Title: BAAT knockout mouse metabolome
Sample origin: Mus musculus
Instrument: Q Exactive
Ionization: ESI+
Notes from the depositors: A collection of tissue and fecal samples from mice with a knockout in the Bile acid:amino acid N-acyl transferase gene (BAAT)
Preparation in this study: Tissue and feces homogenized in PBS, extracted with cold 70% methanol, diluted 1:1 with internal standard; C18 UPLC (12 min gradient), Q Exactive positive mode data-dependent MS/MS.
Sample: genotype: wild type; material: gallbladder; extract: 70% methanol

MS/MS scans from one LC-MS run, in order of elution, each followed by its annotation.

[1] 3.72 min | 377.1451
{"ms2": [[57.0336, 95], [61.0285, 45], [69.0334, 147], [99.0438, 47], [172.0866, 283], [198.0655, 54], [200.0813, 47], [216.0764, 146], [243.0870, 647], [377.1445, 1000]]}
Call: Riboflavin, C17H20N4O6, [M+H]+, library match (level 2). SMILES Cc1cc2nc3c(=O)[nH]c(=O)nc-3n(CC(O)C(O)C(O)CO)c2cc1C. (Pteridines and derivatives)

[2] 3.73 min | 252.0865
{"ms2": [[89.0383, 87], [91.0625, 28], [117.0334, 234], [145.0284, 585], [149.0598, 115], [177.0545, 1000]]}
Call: The ion is C12H14NO5+.

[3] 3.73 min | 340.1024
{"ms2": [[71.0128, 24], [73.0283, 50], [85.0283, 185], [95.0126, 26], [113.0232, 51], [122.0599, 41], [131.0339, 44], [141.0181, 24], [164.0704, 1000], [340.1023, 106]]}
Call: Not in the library, but it fragments like Acetaminophen glucuronide (CC(=O)Nc1ccc(OC2OC(C(=O)O)C(O)C(O)C2O)cc1) offset by +12.0000 = +C. Formula C15H17NO8, [M+H]+. The scaffold is a hypothesis.

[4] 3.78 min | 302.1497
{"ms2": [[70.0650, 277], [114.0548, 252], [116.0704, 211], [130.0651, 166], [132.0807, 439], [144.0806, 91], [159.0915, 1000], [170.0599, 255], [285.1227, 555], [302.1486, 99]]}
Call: [M+H]+ of C16H19N3O3: trp-pro, NC(Cc1c[nH]c2ccccc12)C(=O)N1CCCC1C(=O)O, or an isomer much like it. Likely class: Carboxylic acids and derivatives.
Structure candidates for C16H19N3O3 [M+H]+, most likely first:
trp-pro, NC(Cc1c[nH]c2ccccc12)C(=O)N1CCCC1C(=O)O: 0.94
something else: 0.06

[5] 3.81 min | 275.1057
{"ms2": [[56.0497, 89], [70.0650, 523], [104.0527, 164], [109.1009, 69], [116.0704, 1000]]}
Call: Ion C11H19N2O4S+, likely [M+H]+ of C11H18N2O4S; structure open. Likely class: Carboxylic acids and derivatives.
Structure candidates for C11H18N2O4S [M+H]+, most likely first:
CSCCC(NC=O)C(=O)N1CCCC1C(=O)O (in silico): 0.23
something else: 0.77

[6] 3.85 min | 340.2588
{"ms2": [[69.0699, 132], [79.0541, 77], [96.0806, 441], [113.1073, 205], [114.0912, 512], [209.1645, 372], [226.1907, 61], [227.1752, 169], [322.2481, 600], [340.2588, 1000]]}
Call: The ion is C18H34N3O3+. Likely class: Lactams.

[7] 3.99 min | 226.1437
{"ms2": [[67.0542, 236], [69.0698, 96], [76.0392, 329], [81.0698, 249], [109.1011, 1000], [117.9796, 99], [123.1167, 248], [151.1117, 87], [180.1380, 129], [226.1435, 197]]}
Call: The ion is C12H20NO3+. Likely class: Carboxylic acids and derivatives.

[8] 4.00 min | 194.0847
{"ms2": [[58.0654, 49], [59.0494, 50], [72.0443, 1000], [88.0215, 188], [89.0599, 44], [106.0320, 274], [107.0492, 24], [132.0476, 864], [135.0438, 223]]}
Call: Ion C7H16NO3S+, likely [M+H]+ of C7H15NO3S; structure open.
Structure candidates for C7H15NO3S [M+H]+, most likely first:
CN(C)C(=S)OCCOCCO (in silico): 0.10
CC(OCCO)SC(=O)N(C)C (in silico): 0.03
something else: 0.87

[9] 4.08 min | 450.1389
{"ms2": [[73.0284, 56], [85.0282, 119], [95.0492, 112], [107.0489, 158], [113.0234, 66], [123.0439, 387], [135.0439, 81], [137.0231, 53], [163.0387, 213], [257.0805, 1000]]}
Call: Ion C21H24NO10+, likely [M+NH4]+ of C21H20O10; structure open. Likely class: Isoflavonoids.
Structure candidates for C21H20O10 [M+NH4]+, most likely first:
O=C1c2ccc(O)cc2OCC1c1ccc(OC2OC(C(=O)O)C(O)C(O)C2O)cc1 (in silico): 0.18
Dihydrodaidzein 7-O-glucuronide, O=C1c2ccc(OC3OC(C(=O)O)C(O)C(O)C3O)cc2OCC1c1ccc(O)cc1: 0.11
something else: 0.71

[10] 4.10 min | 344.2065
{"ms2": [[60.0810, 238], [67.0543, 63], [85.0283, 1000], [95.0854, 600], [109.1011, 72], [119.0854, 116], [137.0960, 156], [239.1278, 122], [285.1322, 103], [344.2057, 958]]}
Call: CAR 10:2;O2, C17H29NO6, [M+H]+; acylcarnitine by its class-specific fragments.

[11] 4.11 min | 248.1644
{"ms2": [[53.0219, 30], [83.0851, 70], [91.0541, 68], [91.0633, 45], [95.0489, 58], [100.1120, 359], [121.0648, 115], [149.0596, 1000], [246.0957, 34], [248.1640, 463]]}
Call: Ion C15H22NO2+, likely [M+H]+ of C15H21NO2; structure open. Likely class: Organooxygen compounds.

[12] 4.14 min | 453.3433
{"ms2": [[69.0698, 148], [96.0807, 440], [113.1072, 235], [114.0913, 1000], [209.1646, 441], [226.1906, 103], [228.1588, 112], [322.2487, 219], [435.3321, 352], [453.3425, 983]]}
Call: The ion is C24H45N4O4+. Likely class: Lactams.

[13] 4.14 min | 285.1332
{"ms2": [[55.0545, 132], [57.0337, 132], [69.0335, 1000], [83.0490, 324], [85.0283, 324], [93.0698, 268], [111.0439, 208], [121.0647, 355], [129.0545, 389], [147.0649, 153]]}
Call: Ion C14H21O6+, likely [M+H]+ of C14H20O6; structure open.
Structure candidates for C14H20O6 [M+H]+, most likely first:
Cc1ccc(C2OCC(O)C(C(O)C(O)CO)O2)cc1: 0.11
Cc1ccc(C2OC(CO)C(O)C(C(O)CO)O2)cc1: 0.09
OCC(O)C1OCc2ccccc2COC1C(O)CO: 0.06
something else: 0.74

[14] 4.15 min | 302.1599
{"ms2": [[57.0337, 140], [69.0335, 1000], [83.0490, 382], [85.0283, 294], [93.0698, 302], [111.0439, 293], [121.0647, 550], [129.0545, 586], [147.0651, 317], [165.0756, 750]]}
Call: Ion C14H24NO6+, likely [M+NH4]+ of C14H20O6; structure open.
Structure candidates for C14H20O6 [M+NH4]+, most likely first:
Cc1ccc(C2OC(CO)C(O)C(C(O)CO)O2)cc1: 0.17
Cc1ccc(C2OCC(O)C(C(O)C(O)CO)O2)cc1: 0.12
something else: 0.71

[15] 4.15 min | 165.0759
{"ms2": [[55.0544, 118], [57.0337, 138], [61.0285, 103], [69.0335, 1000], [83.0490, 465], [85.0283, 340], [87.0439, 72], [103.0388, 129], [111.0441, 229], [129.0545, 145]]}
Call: The ion is C6H13O5+. Likely class: Organooxygen compounds.

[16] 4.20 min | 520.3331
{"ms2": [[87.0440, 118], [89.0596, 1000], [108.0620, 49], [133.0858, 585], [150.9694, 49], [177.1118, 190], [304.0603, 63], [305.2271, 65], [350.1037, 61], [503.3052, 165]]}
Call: Level 3: C22H46O12 | [M+NH4]+ | undecaethylene glycol or isomer | C(COCCOCCOCCO)OCCOCCOCCOCCOCCOCCOCCO. Belongs to Organooxygen compounds.

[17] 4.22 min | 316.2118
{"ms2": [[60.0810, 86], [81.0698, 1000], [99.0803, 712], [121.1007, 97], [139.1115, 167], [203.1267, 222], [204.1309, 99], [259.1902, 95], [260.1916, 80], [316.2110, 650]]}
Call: The ion is C16H30NO5+.

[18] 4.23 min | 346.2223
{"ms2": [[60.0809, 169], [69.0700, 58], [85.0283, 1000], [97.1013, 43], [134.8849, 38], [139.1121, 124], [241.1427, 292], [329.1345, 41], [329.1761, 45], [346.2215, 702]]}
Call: [M+H]+ of CAR 10:1;O2, C17H31NO6 (rule-based lipid annotation). Only the carbons, unsaturation and extra oxygens of the chain are known.

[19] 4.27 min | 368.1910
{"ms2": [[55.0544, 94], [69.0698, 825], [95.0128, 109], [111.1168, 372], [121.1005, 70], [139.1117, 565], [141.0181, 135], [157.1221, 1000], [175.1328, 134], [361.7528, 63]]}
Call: Ion C15H30NO9+, likely [M+NH4]+ of C15H26O9; structure open.

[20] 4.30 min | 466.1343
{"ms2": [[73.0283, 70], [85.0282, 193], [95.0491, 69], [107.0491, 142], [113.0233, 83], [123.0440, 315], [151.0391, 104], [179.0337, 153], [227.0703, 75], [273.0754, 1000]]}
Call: Ion C21H24NO11+, likely [M+NH4]+ of C21H20O11; structure open.

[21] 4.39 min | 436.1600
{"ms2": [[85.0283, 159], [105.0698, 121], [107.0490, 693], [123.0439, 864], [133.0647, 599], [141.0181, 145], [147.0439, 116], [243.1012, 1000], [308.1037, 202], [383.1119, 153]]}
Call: Ion C21H26NO9+, likely [M+NH4]+ of C21H22O9; structure open. Likely class: Isoflavonoids.
Structure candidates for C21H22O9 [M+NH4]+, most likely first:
Equol 7-O-glucuronide, O=C(O)C1OC(Oc2ccc3c(c2)OCC(c2ccc(O)cc2)C3)C(O)C(O)C1O: 0.27
Equol 4'-O-glucuronide, O=C(O)C1OC(Oc2ccc(C3COc4cc(O)ccc4C3)cc2)C(O)C(O)C1O: 0.09
something else: 0.64

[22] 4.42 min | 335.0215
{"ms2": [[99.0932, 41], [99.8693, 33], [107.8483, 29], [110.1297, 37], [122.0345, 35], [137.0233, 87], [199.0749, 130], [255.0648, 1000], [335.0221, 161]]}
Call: Ion C15H11O7S+, likely [M+H]+ of C15H10O7S; structure open. Likely class: Isoflavonoids.
Structure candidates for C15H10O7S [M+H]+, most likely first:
[3-(4-hydroxyphenyl)-4-oxochromen-7-yl] hydrogen sulfate, O=c1c(-c2ccc(O)cc2)coc2cc(OS(=O)(=O)O)ccc12: 0.19
Daidzein 4'-sulfate, O=c1c(-c2ccc(OS(=O)(=O)O)cc2)coc2cc(O)ccc12: 0.12
something else: 0.69

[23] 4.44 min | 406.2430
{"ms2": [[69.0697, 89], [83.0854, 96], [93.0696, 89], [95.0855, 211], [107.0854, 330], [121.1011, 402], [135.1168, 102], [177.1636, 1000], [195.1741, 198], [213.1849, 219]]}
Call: Ion C19H36NO8+, likely [M+NH4]+ of C19H32O8; structure open.

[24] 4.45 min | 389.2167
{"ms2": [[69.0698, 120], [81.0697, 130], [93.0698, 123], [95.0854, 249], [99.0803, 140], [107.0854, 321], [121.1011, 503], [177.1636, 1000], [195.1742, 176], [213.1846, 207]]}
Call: Ion C19H33O8+, likely [M+H]+ of C19H32O8; structure open.

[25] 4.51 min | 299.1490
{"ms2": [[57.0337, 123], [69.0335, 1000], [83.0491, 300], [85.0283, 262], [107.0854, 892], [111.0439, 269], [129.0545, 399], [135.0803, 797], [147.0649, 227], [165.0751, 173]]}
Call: Ion C15H23O6+, likely [M+H]+ of C15H22O6; structure open.
Structure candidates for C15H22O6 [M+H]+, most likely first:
Cc1ccc(C2OCC(O)C(C(O)C(O)CO)O2)cc1C: 0.14
Cc1ccc(C2OC(CO)C(O)C(C(O)CO)O2)cc1C: 0.11
Cc1ccc(C2OCC(O)C(C(O)C(O)CO)O2)c(C)c1: 0.05
something else: 0.70

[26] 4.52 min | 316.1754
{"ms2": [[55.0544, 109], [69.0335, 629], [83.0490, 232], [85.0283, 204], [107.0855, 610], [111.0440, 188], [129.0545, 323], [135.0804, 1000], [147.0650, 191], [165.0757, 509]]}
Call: The ion is C15H26NO6+.

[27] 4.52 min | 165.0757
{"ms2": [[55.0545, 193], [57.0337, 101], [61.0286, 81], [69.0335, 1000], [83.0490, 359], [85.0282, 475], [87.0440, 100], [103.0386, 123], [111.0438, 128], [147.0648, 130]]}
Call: The ion is C6H13O5+. Likely class: Organooxygen compounds. Co-elutes with 25, which gives this ion as a fragment: possibly formed in the source.

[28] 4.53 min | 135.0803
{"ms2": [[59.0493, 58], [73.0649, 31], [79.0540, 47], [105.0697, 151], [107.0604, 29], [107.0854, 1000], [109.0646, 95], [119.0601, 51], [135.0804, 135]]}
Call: The ion is C9H11O+. Likely class: Benzene and substituted derivatives.

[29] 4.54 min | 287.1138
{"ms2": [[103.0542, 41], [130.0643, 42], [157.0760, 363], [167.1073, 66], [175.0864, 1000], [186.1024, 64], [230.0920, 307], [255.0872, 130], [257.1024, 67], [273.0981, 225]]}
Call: Ion C14H15N4O3+, likely [M+H]+ of C14H14N4O3; structure open. Likely class: Pteridines and derivatives.
Structure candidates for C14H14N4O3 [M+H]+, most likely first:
10-(methoxymethyl)-7,8-dimethylbenzo[g]pteridine-2,4-dione, COCn1c2nc(=O)[nH]c(=O)c-2nc2cc(C)c(C)cc21: 0.32
10-(2-hydroxyethyl)-7,8-dimethylbenzo[g]pteridine-2,4-dione, Cc1cc2nc3c(=O)[nH]c(=O)nc-3n(CCO)c2cc1C: 0.08
COCn1c(=O)nc(O)c2nc3cc(C)c(C)cc3nc21 (in silico): 0.04
Cc1cc2c(cc1C)[n+]([O-])c1c(=O)n(C)c(=O)nc-1n2C: 0.03
something else: 0.53

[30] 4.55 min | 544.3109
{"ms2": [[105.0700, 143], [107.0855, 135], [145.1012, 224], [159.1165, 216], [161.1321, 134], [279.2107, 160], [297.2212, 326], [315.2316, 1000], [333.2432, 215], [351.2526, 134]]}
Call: Ion C27H46NO10+, likely [M+NH4]+ of C27H42O10; structure open. Likely class: Steroids and steroid derivatives.

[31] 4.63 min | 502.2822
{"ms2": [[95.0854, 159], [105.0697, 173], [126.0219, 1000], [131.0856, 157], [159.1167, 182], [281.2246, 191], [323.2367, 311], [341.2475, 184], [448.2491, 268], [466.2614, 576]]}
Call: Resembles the [M+H]+ spectrum of Taurodeoxycholic acid (CC(CCC(=O)NCCS(=O)(=O)O)C1CCC2C3CCC4CC(O)CCC4(C)C3CC(O)C12C, m/z 500.3040); the precursor differs by +O -CH2. That gives C25H43NO7S ([M+H]+). The formula is firmer than the structure.

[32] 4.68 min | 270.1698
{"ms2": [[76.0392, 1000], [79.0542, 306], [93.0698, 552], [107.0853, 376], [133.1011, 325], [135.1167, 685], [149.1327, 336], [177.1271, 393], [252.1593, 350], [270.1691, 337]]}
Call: Ion C14H24NO4+, likely [M+H]+ of C14H23NO4; structure open. Likely class: Carboxylic acids and derivatives.
Structure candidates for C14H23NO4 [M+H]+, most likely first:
CCCCCC1C(=O)CCC1CC(=O)NCC(=O)O (in silico): 0.12
something else: 0.88

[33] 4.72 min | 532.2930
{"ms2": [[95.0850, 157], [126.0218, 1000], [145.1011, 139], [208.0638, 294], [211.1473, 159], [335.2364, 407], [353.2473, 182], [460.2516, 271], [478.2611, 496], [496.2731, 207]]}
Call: Ion C26H46NO8S+, likely [M+H]+ of C26H45NO8S; structure open. Likely class: Steroids and steroid derivatives.
Structure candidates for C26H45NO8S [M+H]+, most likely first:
CC(CCC(=O)NCCS(=O)(=O)O)C1CCC2(O)C3C(O)CC4CC(O)CC(O)C4(C)C3CCC12C: 0.04
CC(CCC(=O)NCCS(=O)(=O)O)C1CCC2C3C(O)C(O)C4CC(O)CCC4(C)C3CC(O)C12C (in silico): 0.03
CC(CCC(=O)NCCS(=O)(=O)O)C1C(O)CC2C3C(O)C(O)C4CC(O)CCC4(C)C3CCC21C (in silico): 0.03
something else: 0.90

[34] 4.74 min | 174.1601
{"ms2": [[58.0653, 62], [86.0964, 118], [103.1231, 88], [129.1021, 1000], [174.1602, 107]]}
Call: The ion is C8H20N3O+.
Structure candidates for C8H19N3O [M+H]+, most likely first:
1-[3-(dimethylamino)propyl]-3-ethylurea, CCNC(=O)NCCCN(C)C: 0.20
something else: 0.80

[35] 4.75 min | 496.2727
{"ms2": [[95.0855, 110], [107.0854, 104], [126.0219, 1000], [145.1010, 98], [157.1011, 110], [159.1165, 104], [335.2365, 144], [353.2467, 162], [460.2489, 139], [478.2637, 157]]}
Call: The ion is C26H42NO6S+. Likely class: Steroids and steroid derivatives.

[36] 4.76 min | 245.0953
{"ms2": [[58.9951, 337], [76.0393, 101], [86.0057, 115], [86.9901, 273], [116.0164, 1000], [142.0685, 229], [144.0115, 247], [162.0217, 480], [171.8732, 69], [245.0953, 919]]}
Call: Ion formula probably C10H17N2O3S+.
Structure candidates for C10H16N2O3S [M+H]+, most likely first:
CCC(C)C1=NC(C(=O)NCC(=O)O)CS1 (in silico): 0.11
something else: 0.89

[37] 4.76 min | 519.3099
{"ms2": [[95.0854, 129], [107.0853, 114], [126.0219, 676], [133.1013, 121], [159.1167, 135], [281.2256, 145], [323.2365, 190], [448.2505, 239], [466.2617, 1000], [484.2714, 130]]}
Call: Level 3: related to the [M+NH4]+ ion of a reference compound, CC(CCC(=O)O)C1CCC2C3C(O)CC4CC(NCCS(=O)(=O)O)CCC4(C)C3CCC12C, with +O -CH2 (+1.9793 Da). That gives C25H43NO7S ([M+NH4]+). The formula is firmer than the structure.

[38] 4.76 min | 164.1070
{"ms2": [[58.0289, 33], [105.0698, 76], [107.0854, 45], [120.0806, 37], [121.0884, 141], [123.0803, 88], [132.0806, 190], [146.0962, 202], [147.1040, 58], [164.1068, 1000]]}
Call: The ion is C10H14NO+. Likely class: Benzene and substituted derivatives.
